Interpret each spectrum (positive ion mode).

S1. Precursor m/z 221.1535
221.154 Th / 1000 (C14H21O2+ precursor)
203.180 Th / 170
203.143 Th / 236 (C14H19O+ (H2O lost))
193.159 Th / 219 (C13H21O+ (CO lost))
189.091 Th / 284
175.148 Th / 294 (C13H19+ (CH2O2 lost))
175.112 Th / 106 (C12H15O+ (C2H6O lost))
165.091 Th / 167 (C10H13O2+ (C4H8 lost))
161.133 Th / 233 (C12H17+ (C2H4O2 lost))
161.096 Th / 414 (C11H13O+ (C3H8O lost))
147.117 Th / 219 (C11H15+ (C3H6O2 lost))
137.096 Th / 164 (C9H13O+ (C5H8O lost))
133.101 Th / 157 (C10H13+ (C4H8O2 lost))
123.081 Th / 105 (C8H11O+ (C6H10O lost))
121.101 Th / 156 (C9H13+)
119.086 Th / 242 (C9H11+)
109.101 Th / 144 (C8H13+)
109.065 Th / 331 (C7H9O+)
107.086 Th / 145 (C8H11+)
95.086 Th / 128 (C7H11+)
93.070 Th / 132 (C7H9+)
81.070 Th / 102 (C6H9+)
Assignment: Ion formula C14H21O2+; adduct and structure open. Confidence 1.00. Eluted at 18.6 min.

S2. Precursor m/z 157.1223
157.122 Th / 318 (C9H17O2+ precursor)
142.078 Th / 66
139.112 Th / 722 (C9H15O+ (H2O lost))
139.075 Th / 503
125.096 Th / 413 (C8H13O+ (CH4O lost))
121.101 Th / 482 (C9H13+ (2 H2O lost))
111.117 Th / 333 (C8H15+ (CH2O2 lost))
111.080 Th / 393 (C7H11O+ (C2H6O lost))
107.086 Th / 68 (C8H11+ (CH6O2 lost))
99.081 Th / 75 (C6H11O+ (C3H6O lost))
97.101 Th / 1000 (C7H13+ (C2H4O2 lost))
97.065 Th / 438 (C6H9O+ (C3H8O lost))
95.086 Th / 260 (C7H11+ (C2H6O2 lost))
93.070 Th / 381 (C7H9+ (C2H8O2 lost))
83.086 Th / 400 (C6H11+ (C3H6O2 lost))
83.049 Th / 107 (C5H7O+ (C4H10O lost))
81.070 Th / 319 (C6H9+ (C3H8O2 lost))
79.054 Th / 124 (C6H7+ (C3H10O2 lost))
69.070 Th / 862 (C5H9+ (C4H8O2 lost))
67.054 Th / 116 (C5H7+ (C4H10O2 lost))
57.070 Th / 79 (C4H9+)
55.055 Th / 342 (C4H7+)
Assignment: Ion formula C9H17O2+; adduct and structure open. Likely class: Lactones. Confidence 1.00. Eluted at 18.5 min.

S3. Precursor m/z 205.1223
205.122 Th / 638 (C13H17O2+ precursor)
187.112 Th / 158 (C13H15O+ (H2O lost))
177.127 Th / 95 (C12H17O+ (CO lost))
163.112 Th / 56 (C11H15O+ (C2H2O lost))
163.076 Th / 36
159.117 Th / 176 (C12H15+ (CH2O2 lost))
149.133 Th / 27
149.023 Th / 142
145.101 Th / 103 (C11H13+ (C2H4O2 lost))
145.065 Th / 39
135.117 Th / 36
135.081 Th / 25
131.086 Th / 48 (C10H11+ (C3H6O2 lost))
121.101 Th / 42 (C9H13+ (C4H4O2 lost))
119.086 Th / 47 (C9H11+ (C4H6O2 lost))
117.070 Th / 27
109.101 Th / 25
107.086 Th / 51 (C8H11+ (C5H6O2 lost))
105.070 Th / 25
105.034 Th / 46 (C7H5O+)
97.101 Th / 37
87.044 Th / 1000 (C4H7O2+)
Assignment: Ion formula C13H17O2+; adduct and structure open. Confidence 0.99. Eluted at 18.6 min.

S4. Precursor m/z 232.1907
215.164 Th / 108 (C12H23O3+ (NH3 lost))
215.083 Th / 38
201.149 Th / 1000 (C11H21O3+ (CH5N lost))
183.138 Th / 43 (C11H19O2+ (CH7NO lost))
165.127 Th / 42 (C11H17O+ (CH9NO2 lost))
155.143 Th / 47 (C10H19O+ (C2H7NO2 lost))
147.117 Th / 110 (C11H15+ (CH11NO3 lost))
137.133 Th / 212 (C10H17+ (C2H9NO3 lost))
107.086 Th / 33
97.101 Th / 26
95.086 Th / 78 (C7H11+)
83.086 Th / 40 (C6H11+)
81.070 Th / 72 (C6H9+)
Assignment: Ion formula C12H26NO3+; adduct and structure open. Likely class: Fatty Acyls. Confidence 1.00. Eluted at 18.5 min.

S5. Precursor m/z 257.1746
257.177 Th / 76 (C14H25O4+ precursor)
243.159 Th / 388 (C13H23O4+ (CH2 lost))
239.164 Th / 237 (C14H23O3+ (H2O lost))
225.149 Th / 494 (C13H21O3+ (CH4O lost))
221.153 Th / 81 (C14H21O2+ (2 H2O lost))
207.138 Th / 1000 (C13H19O2+ (CH6O2 lost))
197.154 Th / 134 (C12H21O2+ (C2H4O2 lost))
193.122 Th / 88 (C12H17O2+ (C2H8O2 lost))
189.127 Th / 211 (C13H17O+ (CH8O3 lost))
183.138 Th / 92 (C11H19O2+ (C3H6O2 lost))
179.143 Th / 509 (C12H19O+ (C2H6O3 lost))
171.117 Th / 87 (C13H15+ (CH10O4 lost))
165.128 Th / 78 (C11H17O+ (C3H8O3 lost))
161.133 Th / 390 (C12H17+ (C2H8O4 lost))
147.117 Th / 153 (C11H15+)
141.091 Th / 71 (C8H13O2+)
137.133 Th / 112 (C10H17+)
133.101 Th / 101 (C10H13+)
121.101 Th / 104 (C9H13+)
119.085 Th / 125 (C9H11+)
109.101 Th / 70 (C8H13+)
95.086 Th / 90 (C7H11+)
Assignment: Ion formula C14H25O4+; adduct and structure open. Confidence 1.00. Eluted at 18.6 min.

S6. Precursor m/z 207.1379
207.138 Th / 1000 (C13H19O2+ precursor)
189.164 Th / 136
189.127 Th / 171 (C13H17O+ (H2O lost))
179.143 Th / 572 (C12H19O+ (CO lost))
175.075 Th / 514
165.127 Th / 60 (C11H17O+ (C2H2O lost))
165.091 Th / 60 (C10H13O2+ (C3H6 lost))
161.132 Th / 398 (C12H17+ (CH2O2 lost))
151.075 Th / 267 (C9H11O2+ (C4H8 lost))
149.096 Th / 60 (C10H13O+ (C3H6O lost))
147.117 Th / 177 (C11H15+ (C2H4O2 lost))
147.080 Th / 123 (C10H11O+ (C3H8O lost))
133.101 Th / 137 (C10H13+ (C3H6O2 lost))
123.117 Th / 95 (C9H15+ (C4H4O2 lost))
123.080 Th / 82 (C8H11O+ (C5H8O lost))
121.101 Th / 61 (C9H13+ (C4H6O2 lost))
119.086 Th / 198 (C9H11+ (C4H8O2 lost))
109.101 Th / 271 (C8H13+ (C5H6O2 lost))
107.085 Th / 86 (C8H11+)
105.070 Th / 112 (C8H9+)
95.086 Th / 109 (C7H11+)
81.070 Th / 83 (C6H9+)
Assignment: Ion formula C13H19O2+; adduct and structure open. Confidence 1.00. Eluted at 18.5 min.

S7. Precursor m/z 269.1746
269.175 Th / 1000 (C15H25O4+ precursor)
251.164 Th / 560 (C15H23O3+ (H2O lost))
237.148 Th / 204 (C14H21O3+ (CH4O lost))
233.154 Th / 308 (C15H21O2+ (2 H2O lost))
223.169 Th / 165 (C14H23O2+ (CH2O2 lost))
219.138 Th / 189 (C14H19O2+ (CH6O2 lost))
209.154 Th / 769 (C13H21O2+ (C2H4O2 lost))
209.117 Th / 181 (C12H17O3+ (C3H8O lost))
205.159 Th / 236 (C14H21O+ (CH2O2 + H2O lost))
191.143 Th / 263 (C13H19O+ (C2H6O3 lost))
167.107 Th / 195 (C10H15O2+)
167.070 Th / 277 (C9H11O3+)
165.164 Th / 464 (C12H21+)
163.148 Th / 355 (C12H19+)
153.091 Th / 304 (C9H13O2+)
139.075 Th / 302 (C8H11O2+)
123.117 Th / 379 (C9H15+)
121.101 Th / 183 (C9H13+)
109.101 Th / 477 (C8H13+)
107.086 Th / 160 (C8H11+)
95.086 Th / 275 (C7H11+)
71.086 Th / 167 (C5H11+)
Assignment: Ion formula C15H25O4+; adduct and structure open. Confidence 1.00. Eluted at 18.6 min.

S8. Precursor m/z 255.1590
255.159 Th / 301 (C14H23O4+ precursor)
241.144 Th / 762 (C13H21O4+ (CH2 lost))
237.185 Th / 716
237.148 Th / 343 (C14H21O3+ (H2O lost))
223.133 Th / 947 (C13H19O3+ (CH4O lost))
223.075 Th / 299
219.174 Th / 274
205.122 Th / 1000 (C13H17O2+ (CH6O2 lost))
195.138 Th / 433 (C12H19O2+ (C2H4O2 lost))
195.102 Th / 311 (C11H15O3+ (C3H8O lost))
195.081 Th / 422
191.180 Th / 334
177.127 Th / 865 (C12H17O+ (C2H6O3 lost))
163.112 Th / 318 (C11H15O+ (C3H8O3 lost))
159.117 Th / 283 (C12H15+ (C2H8O4 lost))
153.127 Th / 665 (C10H17O+)
149.133 Th / 293 (C11H17+)
135.117 Th / 460 (C10H15+)
121.101 Th / 373 (C9H13+)
109.101 Th / 312 (C8H13+)
95.085 Th / 252 (C7H11+)
93.070 Th / 247 (C7H9+)
Assignment: Ion formula C14H23O4+; adduct and structure open. Confidence 1.00. Eluted at 18.6 min.

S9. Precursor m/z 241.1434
241.143 Th / 28 (C13H21O4+ precursor)
223.169 Th / 77
223.133 Th / 29
209.117 Th / 28
209.060 Th / 37
191.107 Th / 29
181.122 Th / 1000 (C11H17O2+ (C2H4O2 lost))
173.081 Th / 36
163.112 Th / 39
155.070 Th / 314 (C8H11O3+ (C5H10O lost))
153.127 Th / 154 (C10H17O+ (C3H4O3 lost))
135.117 Th / 70 (C10H15+)
127.075 Th / 70 (C7H11O2+)
121.101 Th / 43 (C9H13+)
111.080 Th / 89 (C7H11O+)
109.065 Th / 105 (C7H9O+)
107.085 Th / 27
87.080 Th / 579 (C5H11O+)
85.065 Th / 39
81.070 Th / 49 (C6H9+)
69.070 Th / 160 (C5H9+)
57.070 Th / 122 (C4H9+)
Assignment: Tentative composition C13H21O4+. Confidence 0.83. Eluted at 18.5 min.
Chance of each structure for C13H20O4 [M+H]+: 0.10 3,3-dimethyl-1,5-dioxacyclotridec-9-ene-6,13-dione, CC1(C)COC(=O)CCC=CCCC(=O)OC1; 0.04 5,5-dimethyl-3,7-dioxabicyclo[7.2.2]tridecane-2,8-dione, CC1(C)COC(=O)C2CCC(CC2)C(=O)OC1; 0.86 something else

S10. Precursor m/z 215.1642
201.149 Th / 1000 (C11H21O3+ (CH2 lost))
183.138 Th / 72 (C11H19O2+ (CH4O lost))
165.127 Th / 99 (C11H17O+ (CH6O2 lost))
155.143 Th / 99 (C10H19O+ (C2H4O2 lost))
147.117 Th / 299 (C11H15+ (CH8O3 lost))
137.133 Th / 663 (C10H17+ (C2H6O3 lost))
127.112 Th / 34
123.117 Th / 30
121.101 Th / 49 (C9H13+ (C3H10O3 lost))
119.086 Th / 29
109.101 Th / 34
107.086 Th / 87 (C8H11+)
105.070 Th / 53 (C8H9+)
97.101 Th / 86 (C7H13+)
95.086 Th / 282 (C7H11+)
85.065 Th / 25
83.086 Th / 98 (C6H11+)
81.070 Th / 269 (C6H9+)
73.065 Th / 37
71.049 Th / 41 (C4H7O+)
67.054 Th / 30
55.055 Th / 26
Assignment: C12H23O3+; most likely C12H22O3 as [M+H]+. No structure assigned. Confidence 1.00. Eluted at 18.6 min.

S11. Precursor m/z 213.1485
213.149 Th / 369 (C12H21O3+ precursor)
195.138 Th / 578 (C12H19O2+ (H2O lost))
181.159 Th / 292
181.122 Th / 975 (C11H17O2+ (CH4O lost))
167.143 Th / 337 (C11H19O+ (CH2O2 lost))
163.148 Th / 291
153.127 Th / 427 (C10H17O+ (C2H4O2 lost))
153.091 Th / 311 (C9H13O2+ (C3H8O lost))
149.133 Th / 366 (C11H17+ (CH2O2 + H2O lost))
139.076 Th / 235 (C8H11O2+ (C4H10O lost))
135.117 Th / 651 (C10H15+ (C2H6O3 lost))
125.096 Th / 1000 (C8H13O+ (C4H8O2 lost))
121.101 Th / 491 (C9H13+ (C3H8O3 lost))
111.080 Th / 325 (C7H11O+)
109.101 Th / 370 (C8H13+)
107.086 Th / 397 (C8H11+)
97.101 Th / 248 (C7H13+)
95.086 Th / 360 (C7H11+)
93.070 Th / 260 (C7H9+)
83.086 Th / 299 (C6H11+)
81.070 Th / 248 (C6H9+)
69.070 Th / 314 (C5H9+)
Assignment: Ion formula C12H21O3+; adduct and structure open. Confidence 1.00. Eluted at 18.6 min.

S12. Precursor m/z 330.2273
313.199 Th / 123
299.185 Th / 85 (C16H27O5+ (CH5N lost))
295.191 Th / 92 (C17H27O4+ (H2O + NH3 lost))
281.175 Th / 898 (C16H25O4+ (CH7NO lost))
263.164 Th / 1000 (C16H23O3+ (CH9NO2 lost))
253.180 Th / 84 (C15H25O3+ (C2H7NO2 lost))
245.154 Th / 167 (C16H21O2+ (CH11NO3 lost))
235.169 Th / 327 (C15H23O2+ (C2H9NO3 lost))
227.143 Th / 87 (C16H19O+)
226.180 Th / 48 (C13H24NO2+)
217.987 Th / 73
217.159 Th / 70 (C15H21O+)
203.128 Th / 139 (C10H19O4+)
199.148 Th / 60 (C15H19+)
176.989 Th / 58
151.112 Th / 53 (C10H15O+)
149.060 Th / 71 (C9H9O2+)
125.096 Th / 102 (C8H13O+)
111.081 Th / 118 (C7H11O+)
111.044 Th / 50 (C6H7O2+)
107.086 Th / 84 (C8H11+)
98.984 Th / 352
Assignment: C17H32NO5+; most likely C17H28O5 as [M+NH4]+. No structure assigned. Confidence 0.98. Eluted at 18.6 min.

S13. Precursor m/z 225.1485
225.149 Th / 757 (C13H21O3+ precursor)
207.138 Th / 368 (C13H19O2+ (H2O lost))
193.122 Th / 271 (C12H17O2+ (CH4O lost))
189.164 Th / 133
183.138 Th / 391 (C11H19O2+ (C2H2O lost))
179.143 Th / 177 (C12H19O+ (CH2O2 lost))
175.112 Th / 168 (C12H15O+ (CH6O2 lost))
165.128 Th / 190 (C11H17O+ (C2H4O2 lost))
165.091 Th / 292 (C10H13O2+ (C3H8O lost))
151.112 Th / 127 (C10H15O+ (C3H6O2 lost))
149.133 Th / 1000 (C11H17+ (C2H4O3 lost))
147.117 Th / 258 (C11H15+ (C2H6O3 lost))
135.080 Th / 234 (C9H11O+ (C4H10O2 lost))
133.101 Th / 127 (C10H13+ (C3H8O3 lost))
123.117 Th / 146 (C9H15+)
121.101 Th / 119 (C9H13+)
119.086 Th / 160 (C9H11+)
109.101 Th / 305 (C8H13+)
109.065 Th / 157 (C7H9O+)
107.086 Th / 217 (C8H11+)
95.086 Th / 146 (C7H11+)
85.065 Th / 118 (C5H9O+)
Assignment: Ion formula C13H21O3+; adduct and structure open. Confidence 1.00. Eluted at 18.6 min.

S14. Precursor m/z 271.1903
253.180 Th / 69 (C15H25O3+ (H2O lost))
239.164 Th / 1000 (C14H23O3+ (CH4O lost))
221.154 Th / 651 (C14H21O2+ (CH6O2 lost))
217.247 Th / 25
211.169 Th / 106 (C13H23O2+ (C2H4O2 lost))
203.143 Th / 40
185.133 Th / 40
179.143 Th / 36
175.148 Th / 38
163.112 Th / 27
161.132 Th / 39
159.117 Th / 25
145.101 Th / 34
133.101 Th / 23
121.101 Th / 24
119.086 Th / 36
99.044 Th / 21
97.065 Th / 32
95.086 Th / 35
95.049 Th / 108 (C6H7O+)
93.070 Th / 34
81.070 Th / 30
Assignment: C15H27O4+; most likely C15H26O4 as [M+H]+. No structure assigned. Confidence 0.99. Eluted at 18.5 min.

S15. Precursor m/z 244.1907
216.196 Th / 117 (C12H26NO2+ (CO lost))
212.165 Th / 655 (C12H22NO2+ (CH4O lost))
209.190 Th / 156
195.138 Th / 296 (C12H19O2+ (CH7NO lost))
191.180 Th / 279
177.127 Th / 153 (C12H17O+ (CH9NO2 lost))
170.154 Th / 380 (C10H20NO+ (C3H6O2 lost))
153.128 Th / 1000 (C10H17O+ (C3H9NO2 lost))
149.133 Th / 301 (C11H17+ (C2H9NO3 lost))
135.117 Th / 853 (C10H15+)
125.096 Th / 129 (C8H13O+)
121.101 Th / 219 (C9H13+)
109.101 Th / 521 (C8H13+)
107.086 Th / 328 (C8H11+)
97.065 Th / 163 (C6H9O+)
95.086 Th / 605 (C7H11+)
93.070 Th / 156 (C7H9+)
83.086 Th / 167 (C6H11+)
72.044 Th / 212
69.070 Th / 104 (C5H9+)
59.049 Th / 101 (C3H7O+)
57.070 Th / 105 (C4H9+)
Assignment: Ion formula C13H26NO3+; adduct and structure open. Confidence 0.99. Eluted at 18.6 min.

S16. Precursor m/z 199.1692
199.169 Th / 221 (C12H23O2+ precursor)
181.122 Th / 166
167.143 Th / 549 (C11H19O+ (CH4O lost))
167.107 Th / 228
163.148 Th / 226 (C12H19+ (2 H2O lost))
149.133 Th / 1000 (C11H17+ (CH6O2 lost))
139.112 Th / 153 (C9H15O+ (C3H8O lost))
125.096 Th / 174 (C8H13O+ (C4H10O lost))
123.117 Th / 165 (C9H15+ (C3H8O2 lost))
121.101 Th / 394 (C9H13+ (C3H10O2 lost))
111.117 Th / 667 (C8H15+ (C4H8O2 lost))
111.080 Th / 216 (C7H11O+ (C5H12O lost))
109.101 Th / 142 (C8H13+ (C4H10O2 lost))
107.086 Th / 290 (C8H11+ (C4H12O2 lost))
97.101 Th / 191 (C7H13+)
97.065 Th / 230 (C6H9O+)
95.086 Th / 186 (C7H11+)
93.070 Th / 246 (C7H9+)
83.086 Th / 579 (C6H11+)
81.070 Th / 234 (C6H9+)
69.070 Th / 899 (C5H9+)
55.055 Th / 171 (C4H7+)
Assignment: C12H23O2+; most likely C12H22O2 as [M+H]+. No structure assigned. Confidence 0.78. Eluted at 18.5 min.

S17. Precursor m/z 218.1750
204.131 Th / 543
203.128 Th / 53
201.149 Th / 45 (C11H21O3+ (NH3 lost))
187.133 Th / 45 (C10H19O3+ (CH5N lost))
172.105 Th / 28
169.122 Th / 1000 (C10H17O2+ (CH7NO lost))
158.126 Th / 66
154.094 Th / 113
153.091 Th / 26
141.127 Th / 625 (C9H17O+ (C2H7NO2 lost))
136.084 Th / 100
135.080 Th / 30
126.099 Th / 429
125.096 Th / 157 (C8H13O+ (C3H11NO2 lost))
123.117 Th / 54 (C9H15+ (C2H9NO3 lost))
108.089 Th / 90
107.086 Th / 38
98.105 Th / 186
97.101 Th / 121 (C7H13+)
84.089 Th / 42
83.086 Th / 44 (C6H11+)
55.055 Th / 30
Assignment: C11H24NO3+; most likely C11H20O3 as [M+NH4]+. No structure assigned. Likely class: Fatty Acyls. Confidence 0.99. Eluted at 18.5 min.

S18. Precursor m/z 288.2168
271.191 Th / 32
253.180 Th / 125 (C15H25O3+ (H2O + NH3 lost))
253.144 Th / 27
239.164 Th / 1000 (C14H23O3+ (CH7NO lost))
221.154 Th / 482 (C14H21O2+ (CH9NO2 lost))
211.169 Th / 54 (C13H23O2+ (C2H7NO2 lost))
203.143 Th / 28
185.133 Th / 26
179.143 Th / 23
95.049 Th / 49 (C6H7O+)
Assignment: Ion formula C15H30NO4+; adduct and structure open. Confidence 1.00. Eluted at 18.5 min.

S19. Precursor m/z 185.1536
185.154 Th / 182 (C11H21O2+ precursor)
167.143 Th / 146 (C11H19O+ (H2O lost))
167.107 Th / 141
153.127 Th / 106 (C10H17O+ (CH4O lost))
149.133 Th / 158 (C11H17+ (2 H2O lost))
149.096 Th / 101
139.112 Th / 127 (C9H15O+ (C2H6O lost))
135.081 Th / 120
125.096 Th / 731 (C8H13O+ (C3H8O lost))
121.101 Th / 149 (C9H13+ (C2H8O2 lost))
109.101 Th / 95 (C8H13+ (C3H8O2 lost))
107.086 Th / 441 (C8H11+ (C3H10O2 lost))
97.101 Th / 1000 (C7H13+ (C4H8O2 lost))
97.065 Th / 102 (C6H9O+ (C5H12O lost))
95.086 Th / 95 (C7H11+ (C4H10O2 lost))
93.070 Th / 138 (C7H9+ (C4H12O2 lost))
83.086 Th / 540 (C6H11+)
81.070 Th / 146 (C6H9+)
79.054 Th / 141 (C6H7+)
69.070 Th / 304 (C5H9+)
67.054 Th / 105 (C5H7+)
55.055 Th / 384 (C4H7+)
Assignment: C11H21O2+; most likely C11H20O2 as [M+H]+. No structure assigned. Confidence 0.81. Eluted at 18.5 min.

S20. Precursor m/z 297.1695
297.168 Th / 236 (C16H25O5+ precursor)
279.159 Th / 318 (C16H23O4+ (H2O lost))
265.144 Th / 499 (C15H21O4+ (CH4O lost))
251.164 Th / 185 (C15H23O3+ (CH2O2 lost))
247.133 Th / 784 (C15H19O3+ (CH6O2 lost))
237.149 Th / 188 (C14H21O3+ (C2H4O2 lost))
233.118 Th / 459 (C14H17O3+ (C2H8O2 lost))
219.138 Th / 1000 (C14H19O2+ (C2H6O3 lost))
215.107 Th / 812 (C14H15O2+ (C2H10O3 lost))
205.123 Th / 352 (C13H17O2+ (C3H8O3 lost))
187.112 Th / 963 (C13H15O+)
169.101 Th / 315 (C13H13+)
161.081 Th / 327 (C7H13O4+)
159.117 Th / 305 (C12H15+)
153.091 Th / 265 (C9H13O2+)
145.101 Th / 318 (C11H13+)
143.070 Th / 238 (C7H11O3+)
129.055 Th / 620 (C6H9O3+)
123.081 Th / 254 (C8H11O+)
115.075 Th / 381 (C6H11O2+)
111.044 Th / 528 (C6H7O2+)
101.060 Th / 275 (C5H9O2+)
Assignment: C16H25O5+; most likely C16H24O5 as [M+H]+. No structure assigned. Confidence 0.84. Eluted at 18.6 min.

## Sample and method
Listed for the study as a whole: Synechococcus, environmental samples
Mass spectrometer: Q Exactive HF
Preparation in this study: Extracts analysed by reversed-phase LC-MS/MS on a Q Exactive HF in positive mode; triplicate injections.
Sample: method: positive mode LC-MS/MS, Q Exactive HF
Project: DOM Interlab-LCMS 2021 - Lab24
